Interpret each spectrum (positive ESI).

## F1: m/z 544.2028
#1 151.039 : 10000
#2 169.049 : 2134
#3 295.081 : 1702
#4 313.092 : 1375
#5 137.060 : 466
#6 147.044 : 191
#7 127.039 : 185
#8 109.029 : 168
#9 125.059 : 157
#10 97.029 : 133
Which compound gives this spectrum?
Ion C24H34NO13+, likely [M+NH4]+ of C24H30O13; structure open. Class: Tannins. (p = 0.99). It comes off at 4.1 min.
Structure candidates for C24H30O13 [M+NH4]+, most likely first: COc1cc(C(=O)OCC2OC(Oc3ccc(C(O)C(O)CO)cc3OC)C(O)C(O)C2O)ccc1O (in silico) (13%); COc1cc(C(=O)OCC2OC(OC(CO)C(O)c3ccc(O)c(OC)c3)C(O)C(O)C2O)ccc1O (in silico) (8%); COc1cc(C(=O)OCC2OC(OCC(O)C(O)c3ccc(O)c(OC)c3)C(O)C(O)C2O)ccc1O (5%); COc1cc(C(=O)OCC2OC(OC34CC5C6(O)CC3(C)OC(O6)C54CO)C(O)C(O)C2O)ccc1O (3%); something else (71%)
Peaks: 313.092 C14H17O8+; 295.081 C14H15O7+; 169.049 C8H9O4+; 151.039 C8H7O3+; 137.060 C8H9O2+

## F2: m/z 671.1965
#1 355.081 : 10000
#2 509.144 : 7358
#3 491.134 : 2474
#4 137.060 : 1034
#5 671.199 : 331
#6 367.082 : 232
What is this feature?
Composition C33H35O15+; not identified further. (p = 1.00). It comes off at 4.7 min.
Peaks: 671.199 C33H35O15+ precursor; 509.144 C27H25O10+; 491.134 C27H23O9+; 355.081 C19H15O7+; 137.060 C8H9O2+

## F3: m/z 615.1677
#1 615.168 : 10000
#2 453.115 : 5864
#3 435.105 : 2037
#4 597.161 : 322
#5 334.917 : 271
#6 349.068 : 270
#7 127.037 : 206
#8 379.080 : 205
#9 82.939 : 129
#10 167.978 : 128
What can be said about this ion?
Ion C28H32NaO14+, likely [M+Na]+ of C28H32O14; structure open. Class: Flavonoids. (p = 0.99). It comes off at 4.7 min.
Peaks: 615.168 C28H32NaO14+ precursor; 597.161 C28H30NaO13+; 453.115 C22H22NaO9+; 435.105 C22H20NaO8+; 349.068 C18H14NaO6+

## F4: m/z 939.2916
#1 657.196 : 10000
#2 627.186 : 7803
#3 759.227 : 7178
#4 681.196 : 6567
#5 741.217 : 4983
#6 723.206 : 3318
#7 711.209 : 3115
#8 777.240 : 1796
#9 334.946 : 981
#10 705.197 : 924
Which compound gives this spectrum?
Composition C46H51O21+; not identified further. (p = 0.91). It comes off at 4.9 min.
Peaks: 777.240 C40H41O16+; 759.227 C40H39O15+; 741.217 C40H37O14+; 711.209 C39H35O13+; 681.196 C38H33O12+; 657.196 C36H33O12+; 627.186 C35H31O11+

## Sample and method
Organism or sample type: Schizachyrium scoparium
Acquired on: Orbitrap Fusion
Setting: botanical garden, adult live plants
Material: stem
Study: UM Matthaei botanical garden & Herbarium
Tags: Plant peptides
